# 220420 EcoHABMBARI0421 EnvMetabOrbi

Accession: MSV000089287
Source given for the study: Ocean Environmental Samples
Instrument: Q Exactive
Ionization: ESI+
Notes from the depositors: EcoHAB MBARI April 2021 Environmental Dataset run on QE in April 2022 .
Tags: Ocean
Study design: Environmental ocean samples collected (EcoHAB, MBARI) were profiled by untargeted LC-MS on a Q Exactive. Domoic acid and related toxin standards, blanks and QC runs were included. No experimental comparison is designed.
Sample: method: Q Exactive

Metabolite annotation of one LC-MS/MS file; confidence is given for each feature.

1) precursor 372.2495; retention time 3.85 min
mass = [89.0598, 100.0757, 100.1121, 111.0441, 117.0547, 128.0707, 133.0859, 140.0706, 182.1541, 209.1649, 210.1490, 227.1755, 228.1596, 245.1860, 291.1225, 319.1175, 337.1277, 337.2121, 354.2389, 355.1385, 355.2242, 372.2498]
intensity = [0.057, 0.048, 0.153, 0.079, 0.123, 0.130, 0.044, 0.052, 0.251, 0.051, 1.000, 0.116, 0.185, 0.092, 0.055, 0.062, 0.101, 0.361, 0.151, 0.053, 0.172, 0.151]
ion = ["", "C5H10NO+", "C6H14N+", "C6H7O2+", "C5H9O3+", "C6H10NO2+", "", "C7H10NO2+", "C11H20NO+", "C12H21N2O+", "C12H20NO2+", "C12H23N2O2+", "C12H22NO3+", "C12H25N2O3+", "", "", "", "C18H29N2O4+", "C18H32N3O4+", "", "", "precursor"]
Assignment: Composition C18H34N3O5+; not identified further. (p = 0.99)

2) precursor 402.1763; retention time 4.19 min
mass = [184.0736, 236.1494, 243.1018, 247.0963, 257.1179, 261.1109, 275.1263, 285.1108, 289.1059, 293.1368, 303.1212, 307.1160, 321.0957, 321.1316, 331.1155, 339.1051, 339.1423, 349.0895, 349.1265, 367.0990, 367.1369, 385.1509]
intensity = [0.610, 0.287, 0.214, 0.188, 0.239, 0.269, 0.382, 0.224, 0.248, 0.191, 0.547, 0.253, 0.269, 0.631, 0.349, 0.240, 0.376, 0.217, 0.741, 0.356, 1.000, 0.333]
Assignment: No confident match or formula.

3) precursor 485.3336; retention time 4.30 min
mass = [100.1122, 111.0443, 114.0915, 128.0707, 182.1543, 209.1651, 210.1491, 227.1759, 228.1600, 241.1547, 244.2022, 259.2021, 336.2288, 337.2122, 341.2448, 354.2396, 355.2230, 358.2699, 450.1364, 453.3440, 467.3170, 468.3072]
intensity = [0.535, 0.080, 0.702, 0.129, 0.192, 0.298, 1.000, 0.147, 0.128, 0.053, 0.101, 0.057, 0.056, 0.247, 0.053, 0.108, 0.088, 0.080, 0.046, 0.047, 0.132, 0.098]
ion = ["C6H14N+", "C6H7O2+", "C6H12NO+", "C6H10NO2+", "C11H20NO+", "C12H21N2O+", "C12H20NO2+", "C12H23N2O2+", "C12H22NO3+", "C12H21N2O3+", "C12H26N3O2+", "C13H27N2O3+", "C18H30N3O3+", "C18H29N2O4+", "C18H33N2O4+", "C18H32N3O4+", "C18H31N2O5+", "C18H36N3O4+", "", "", "", "C24H42N3O6+"]
Assignment: Composition C24H45N4O6+; not identified further. (p = 0.97)

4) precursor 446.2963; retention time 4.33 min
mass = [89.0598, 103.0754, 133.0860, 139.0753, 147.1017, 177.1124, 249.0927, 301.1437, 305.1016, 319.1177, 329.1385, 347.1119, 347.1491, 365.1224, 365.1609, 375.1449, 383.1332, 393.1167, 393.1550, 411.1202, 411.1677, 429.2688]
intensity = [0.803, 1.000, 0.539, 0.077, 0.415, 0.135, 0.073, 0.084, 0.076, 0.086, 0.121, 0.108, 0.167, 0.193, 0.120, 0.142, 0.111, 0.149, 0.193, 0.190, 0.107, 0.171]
ion = ["C4H9O2+", "C5H11O2+", "C6H13O3+", "C8H11O2+", "C7H15O3+", "C8H17O4+", "", "", "", "", "", "", "", "", "", "", "", "", "", "", "", "C19H41O10+"]
Assignment: Likely formula C19H40O10 ([M+NH4]+, ion C19H44NO10+). (p = 0.99).
Ranked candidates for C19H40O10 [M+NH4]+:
0.25 nonaethylene glycol monomethyl ether, COCCOCCOCCOCCOCCOCCOCCOCCOCCO
0.75 not listed

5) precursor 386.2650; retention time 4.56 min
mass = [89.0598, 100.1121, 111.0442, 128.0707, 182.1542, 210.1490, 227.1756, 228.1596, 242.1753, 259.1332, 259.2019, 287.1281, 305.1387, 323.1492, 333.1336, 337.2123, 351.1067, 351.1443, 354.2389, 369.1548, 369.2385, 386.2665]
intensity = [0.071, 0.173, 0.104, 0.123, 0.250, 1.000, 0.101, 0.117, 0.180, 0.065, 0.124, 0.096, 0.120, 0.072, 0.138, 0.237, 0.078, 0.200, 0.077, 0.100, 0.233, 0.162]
ion = ["", "C6H14N+", "C6H7O2+", "C6H10NO2+", "C11H20NO+", "C12H20NO2+", "C12H23N2O2+", "C12H22NO3+", "C13H24NO3+", "", "C13H27N2O3+", "", "", "", "", "C18H29N2O4+", "", "", "C18H32N3O4+", "", "C19H33N2O5+", "precursor"]
Assignment: Likely formula C19H35N3O5 ([M+H]+, ion C19H36N3O5+). (p = 0.76)

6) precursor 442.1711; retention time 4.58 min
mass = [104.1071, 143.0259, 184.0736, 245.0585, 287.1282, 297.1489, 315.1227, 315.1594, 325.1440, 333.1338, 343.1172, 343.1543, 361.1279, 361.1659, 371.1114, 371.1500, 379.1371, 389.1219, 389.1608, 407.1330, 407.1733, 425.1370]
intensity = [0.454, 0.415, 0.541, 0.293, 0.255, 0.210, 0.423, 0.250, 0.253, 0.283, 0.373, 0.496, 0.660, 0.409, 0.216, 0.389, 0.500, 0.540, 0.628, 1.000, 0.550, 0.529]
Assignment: Unknown.

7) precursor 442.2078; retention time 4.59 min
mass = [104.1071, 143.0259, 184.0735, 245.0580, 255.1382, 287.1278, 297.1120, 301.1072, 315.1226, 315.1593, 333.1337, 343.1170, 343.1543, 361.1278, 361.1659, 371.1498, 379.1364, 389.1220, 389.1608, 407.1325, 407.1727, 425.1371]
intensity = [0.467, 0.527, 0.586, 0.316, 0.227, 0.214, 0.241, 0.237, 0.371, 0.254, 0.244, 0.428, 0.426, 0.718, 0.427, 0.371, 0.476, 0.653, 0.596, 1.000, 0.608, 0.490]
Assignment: Not annotated.

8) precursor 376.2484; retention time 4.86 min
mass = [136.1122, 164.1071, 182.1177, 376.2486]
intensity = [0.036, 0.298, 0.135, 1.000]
ion = ["C9H14N+", "C10H14NO+", "C10H16NO2+", "precursor"]
Assignment: Composition C22H34NO4+; not identified further. (p = 0.99)

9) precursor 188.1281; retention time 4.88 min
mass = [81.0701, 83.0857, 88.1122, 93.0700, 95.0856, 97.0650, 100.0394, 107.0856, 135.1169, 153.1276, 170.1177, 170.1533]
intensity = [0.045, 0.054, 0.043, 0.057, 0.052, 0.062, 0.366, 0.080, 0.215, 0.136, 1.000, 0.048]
ion = ["C6H9+", "C6H11+", "C5H14N+", "C7H9+", "C7H11+", "C6H9O+", "C4H6NO2+", "C8H11+", "", "", "C9H16NO2+", ""]
Assignment: Likely formula C9H17NO3 ([M+H]+, ion C9H18NO3+). (p = 0.97)

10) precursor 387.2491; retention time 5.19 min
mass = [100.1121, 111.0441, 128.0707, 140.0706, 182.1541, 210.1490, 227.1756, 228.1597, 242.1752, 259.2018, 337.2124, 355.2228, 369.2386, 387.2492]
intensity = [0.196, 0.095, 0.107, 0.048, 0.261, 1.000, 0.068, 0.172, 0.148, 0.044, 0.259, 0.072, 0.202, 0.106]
ion = ["C6H14N+", "C6H7O2+", "C6H10NO2+", "C7H10NO2+", "C11H20NO+", "C12H20NO2+", "C12H23N2O2+", "C12H22NO3+", "C13H24NO3+", "C13H27N2O3+", "C18H29N2O4+", "C18H31N2O5+", "C19H33N2O5+", "precursor"]
Assignment: Likely formula C19H34N2O6 ([M+H]+, ion C19H35N2O6+). (p = 1.00)

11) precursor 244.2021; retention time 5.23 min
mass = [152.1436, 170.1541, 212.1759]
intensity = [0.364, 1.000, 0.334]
ion = ["C10H18N+", "C10H20NO+", "C11H22N3O+"]
Assignment: Composition C12H26N3O2+; not identified further. (p = 0.98)

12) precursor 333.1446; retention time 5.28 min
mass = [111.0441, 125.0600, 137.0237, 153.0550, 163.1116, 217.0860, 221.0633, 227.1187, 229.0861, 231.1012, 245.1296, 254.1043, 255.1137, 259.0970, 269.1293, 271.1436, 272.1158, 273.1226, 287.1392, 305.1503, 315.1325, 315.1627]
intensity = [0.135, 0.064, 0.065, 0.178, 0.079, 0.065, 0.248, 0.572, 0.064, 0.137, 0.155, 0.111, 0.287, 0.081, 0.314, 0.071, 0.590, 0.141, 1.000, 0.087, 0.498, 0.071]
ion = ["C6H7O2+", "C7H9O2+", "C7H5O3+", "C8H9O3+", "C11H15O+", "C13H13O3+", "", "C14H15N2O+", "C14H13O3+", "C14H15O3+", "C14H17N2O2+", "C15H14N2O2+•", "C15H15N2O2+", "C15H15O4+", "C16H17N2O2+", "C16H19N2O2+", "C15H16N2O3+•", "", "C16H19N2O3+", "C16H21N2O4+", "", ""]
Assignment: Best ion formula, uncertain: C17H21N2O5+. (p = 0.78)

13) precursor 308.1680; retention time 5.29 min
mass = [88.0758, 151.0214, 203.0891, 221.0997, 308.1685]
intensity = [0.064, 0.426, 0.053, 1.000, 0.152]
ion = ["C4H10NO+", "C8H7OS+", "C13H15S+", "C13H17OS+", "precursor"]
Assignment: Composition C17H26NO2S+; not identified further. (p = 0.97)

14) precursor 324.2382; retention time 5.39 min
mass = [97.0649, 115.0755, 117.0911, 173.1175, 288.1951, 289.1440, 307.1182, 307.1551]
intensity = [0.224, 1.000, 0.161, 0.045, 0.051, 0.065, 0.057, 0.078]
ion = ["C6H9O+", "C6H11O2+", "C6H13O2+", "C9H17O3+", "", "", "", ""]
Assignment: Likely formula C15H30O6 ([M+NH4]+, ion C15H34NO6+). (p = 0.99)

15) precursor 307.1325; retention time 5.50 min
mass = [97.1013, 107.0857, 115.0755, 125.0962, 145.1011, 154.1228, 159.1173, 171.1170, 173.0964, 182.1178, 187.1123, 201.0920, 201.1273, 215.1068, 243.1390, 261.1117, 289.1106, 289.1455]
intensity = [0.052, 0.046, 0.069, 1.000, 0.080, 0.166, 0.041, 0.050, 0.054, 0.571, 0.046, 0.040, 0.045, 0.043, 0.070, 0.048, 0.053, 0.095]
ion = ["C7H13+", "C8H11+", "C6H11O2+", "C8H13O+", "C11H13+", "C9H16NO+", "C12H15+", "", "", "C10H16NO2+", "", "", "", "", "", "", "", ""]
Assignment: Likely formula C12H22N2O5S ([M+H]+, ion C12H23N2O5S+). (p = 0.91).
Ranked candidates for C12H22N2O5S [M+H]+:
0.18 CCCCCC=CC(=O)NCC(=O)NCCS(=O)(=O)O (in silico)
0.82 not listed

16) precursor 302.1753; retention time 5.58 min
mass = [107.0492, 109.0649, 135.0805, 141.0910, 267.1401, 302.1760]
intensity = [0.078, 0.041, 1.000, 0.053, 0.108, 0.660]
ion = ["C7H7O+", "C7H9O+", "C9H11O+", "C8H13O2+", "", "precursor"]
Assignment: Composition C18H24NO3+; not identified further. Likely class: Benzene and substituted derivatives. (p = 1.00)

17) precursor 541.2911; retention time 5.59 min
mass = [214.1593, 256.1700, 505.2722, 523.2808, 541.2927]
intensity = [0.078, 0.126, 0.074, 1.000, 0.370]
ion = ["C15H20N+", "C17H22NO+", "", "C30H39N2O6+", "precursor"]
Assignment: Best ion formula, uncertain: C30H41N2O7+. (p = 0.55).
Ranked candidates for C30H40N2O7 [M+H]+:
0.07 TMC-1D, CCCCC(C)CC(C)C=CC(=O)NC1=CC(O)(C=CC=CC=CC(=O)NC2=C(O)CCC2=O)C(O)CC1=O
0.03 CC(O)C1C(C)CC2C3CC4C=CC(=O)C5=C(O)C(C(O)CCN=C(O)C=CCC4C3C3OC3C21)N(C)C5=O (in silico)
0.90 not listed

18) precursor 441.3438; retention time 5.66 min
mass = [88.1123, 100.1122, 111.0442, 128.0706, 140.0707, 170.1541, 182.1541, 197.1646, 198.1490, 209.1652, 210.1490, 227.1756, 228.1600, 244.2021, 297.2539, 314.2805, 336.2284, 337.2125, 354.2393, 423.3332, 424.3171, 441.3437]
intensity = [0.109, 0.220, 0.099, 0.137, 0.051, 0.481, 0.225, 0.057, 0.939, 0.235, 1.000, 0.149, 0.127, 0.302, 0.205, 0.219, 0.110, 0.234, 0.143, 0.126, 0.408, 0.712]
ion = ["C5H14N+", "C6H14N+", "C6H7O2+", "C6H10NO2+", "C7H10NO2+", "C10H20NO+", "C11H20NO+", "C11H21N2O+", "C11H20NO2+", "C12H21N2O+", "C12H20NO2+", "C12H23N2O2+", "C12H22NO3+", "C12H26N3O2+", "C17H33N2O2+", "C17H36N3O2+", "", "", "C18H32N3O4+", "C23H43N4O3+", "C23H42N3O4+", "precursor"]
Assignment: Likely formula C23H44N4O4 ([M+H]+, ion C23H45N4O4+). (p = 0.98)

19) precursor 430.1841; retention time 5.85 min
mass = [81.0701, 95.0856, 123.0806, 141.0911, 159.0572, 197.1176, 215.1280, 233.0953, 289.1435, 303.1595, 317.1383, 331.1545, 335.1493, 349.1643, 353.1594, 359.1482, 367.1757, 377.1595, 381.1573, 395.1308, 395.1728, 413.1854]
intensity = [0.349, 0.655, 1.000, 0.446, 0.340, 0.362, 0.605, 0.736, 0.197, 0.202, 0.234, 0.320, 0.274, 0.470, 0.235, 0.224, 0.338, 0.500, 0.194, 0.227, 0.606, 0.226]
ion = ["C6H9+", "C7H11+", "C8H11O+", "C8H13O2+", "", "C11H17O3+", "C11H19O4+", "C17H13O+", "C17H21O4+", "C18H23O4+", "C18H21O5+", "C19H23O5+", "C18H23O6+", "C19H25O6+", "C18H25O7+", "C20H23O6+", "C19H27O7+", "C20H25O7+", "", "", "", ""]
Assignment: Composition C21H29NNaO7+; not identified further. Another ion of the same compound would help confirm this. (p = 0.91)

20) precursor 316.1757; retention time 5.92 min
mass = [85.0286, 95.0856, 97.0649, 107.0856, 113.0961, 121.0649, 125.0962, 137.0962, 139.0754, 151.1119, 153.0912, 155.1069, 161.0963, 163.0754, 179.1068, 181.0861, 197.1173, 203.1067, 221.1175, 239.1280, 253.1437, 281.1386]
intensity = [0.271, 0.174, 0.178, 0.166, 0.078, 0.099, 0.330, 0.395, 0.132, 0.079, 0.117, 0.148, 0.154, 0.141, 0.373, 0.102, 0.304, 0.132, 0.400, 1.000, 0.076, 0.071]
ion = ["C4H5O2+", "C7H11+", "C6H9O+", "C8H11+", "C7H13O+", "C8H9O+", "C8H13O+", "C9H13O+", "C8H11O2+", "C10H15O+", "C9H13O2+", "C9H15O2+", "C11H13O+", "C10H11O2+", "C11H15O2+", "C10H13O3+", "C11H17O3+", "C13H15O2+", "C13H17O3+", "C13H19O4+", "C14H21O4+", "C15H21O5+"]
Assignment: Composition C15H26NO6+; not identified further. (p = 1.00)

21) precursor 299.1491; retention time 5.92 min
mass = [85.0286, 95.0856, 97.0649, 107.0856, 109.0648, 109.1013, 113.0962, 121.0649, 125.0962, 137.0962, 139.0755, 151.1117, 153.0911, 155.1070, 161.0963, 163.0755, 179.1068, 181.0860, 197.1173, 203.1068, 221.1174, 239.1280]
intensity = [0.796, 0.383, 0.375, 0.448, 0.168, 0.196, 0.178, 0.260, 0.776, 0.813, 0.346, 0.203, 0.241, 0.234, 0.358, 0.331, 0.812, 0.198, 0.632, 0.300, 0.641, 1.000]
ion = ["C4H5O2+", "C7H11+", "C6H9O+", "C8H11+", "C7H9O+", "C8H13+", "C7H13O+", "C8H9O+", "C8H13O+", "C9H13O+", "C8H11O2+", "C10H15O+", "C9H13O2+", "C9H15O2+", "C11H13O+", "C10H11O2+", "C11H15O2+", "C10H13O3+", "C11H17O3+", "C13H15O2+", "C13H17O3+", "C13H19O4+"]
Assignment: Likely formula C15H22O6 ([M+H]+, ion C15H23O6+). (p = 0.92)

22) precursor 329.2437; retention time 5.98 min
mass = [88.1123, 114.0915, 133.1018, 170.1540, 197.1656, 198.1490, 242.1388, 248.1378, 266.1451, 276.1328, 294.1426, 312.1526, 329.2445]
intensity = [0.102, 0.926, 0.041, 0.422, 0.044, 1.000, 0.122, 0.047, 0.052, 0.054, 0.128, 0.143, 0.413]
ion = ["C5H14N+", "C6H12NO+", "C10H13+", "C10H20NO+", "C11H21N2O+", "C11H20NO2+", "C12H20NO4+", "", "", "", "", "", "precursor"]
Assignment: Likely formula C17H32N2O4 ([M+H]+, ion C17H33N2O4+). Likely class: Fatty Acyls. (p = 0.95).
Ranked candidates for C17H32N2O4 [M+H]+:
0.21 CCCCCNC(=O)CCCCC(=O)NCCCCCC(=O)O (in silico)
0.79 not listed

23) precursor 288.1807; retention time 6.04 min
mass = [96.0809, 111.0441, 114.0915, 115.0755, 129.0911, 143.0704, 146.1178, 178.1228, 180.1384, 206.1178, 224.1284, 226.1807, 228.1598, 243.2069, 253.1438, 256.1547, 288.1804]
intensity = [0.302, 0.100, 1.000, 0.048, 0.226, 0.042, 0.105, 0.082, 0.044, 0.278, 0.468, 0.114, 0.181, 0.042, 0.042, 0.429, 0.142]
ion = ["C6H10N+", "C6H7O2+", "C6H12NO+", "C6H11O2+", "C7H13O2+", "C7H11O3+", "C7H16NO2+", "C11H16NO+", "C11H18NO+", "C12H16NO2+", "C12H18NO3+", "C13H24NO2+", "C12H22NO3+", "", "C14H21O4+", "C13H22NO4+", "precursor"]
Assignment: Composition C14H26NO5+; not identified further. (p = 1.00)

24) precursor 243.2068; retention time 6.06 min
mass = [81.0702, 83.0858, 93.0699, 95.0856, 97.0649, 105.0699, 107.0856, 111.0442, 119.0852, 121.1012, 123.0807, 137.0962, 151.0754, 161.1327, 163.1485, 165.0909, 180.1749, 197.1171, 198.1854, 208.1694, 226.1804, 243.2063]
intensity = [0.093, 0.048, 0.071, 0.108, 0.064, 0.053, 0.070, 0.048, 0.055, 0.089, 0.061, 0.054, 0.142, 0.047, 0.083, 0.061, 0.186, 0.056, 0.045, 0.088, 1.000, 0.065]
ion = ["C6H9+", "C6H11+", "C7H9+", "C7H11+", "C6H9O+", "C8H9+", "C8H11+", "C6H7O2+", "C9H11+", "C9H13+", "C8H11O+", "", "", "C12H17+", "C12H19+", "", "C12H22N+", "", "C12H24NO+", "C13H22NO+", "C13H24NO2+", "precursor"]
Assignment: Composition C13H27N2O2+; not identified further. (p = 0.99)

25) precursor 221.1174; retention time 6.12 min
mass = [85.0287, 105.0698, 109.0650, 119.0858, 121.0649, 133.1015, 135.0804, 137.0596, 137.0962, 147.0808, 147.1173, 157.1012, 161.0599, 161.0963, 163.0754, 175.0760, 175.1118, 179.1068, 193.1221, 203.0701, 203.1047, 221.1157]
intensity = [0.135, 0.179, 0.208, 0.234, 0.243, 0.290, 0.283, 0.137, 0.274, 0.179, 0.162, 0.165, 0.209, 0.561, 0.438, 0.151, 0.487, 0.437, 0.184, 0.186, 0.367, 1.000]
ion = ["", "C8H9+", "C7H9O+", "C9H11+", "C8H9O+", "C10H13+", "C9H11O+", "C8H9O2+", "C9H13O+", "C10H11O+", "C11H15+", "C12H13+", "C10H9O2+", "C11H13O+", "C10H11O2+", "", "C12H15O+", "C11H15O2+", "C12H17O2+", "", "", "precursor"]
Assignment: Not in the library, but it fragments like Eremofortin B (CC(C)=C1CC2(C)C(=CC1=O)C1OC1C(O)C2C) offset by -28.0313 = -C2H4. That gives C13H16O3 ([M+H]+). The scaffold is a hypothesis.
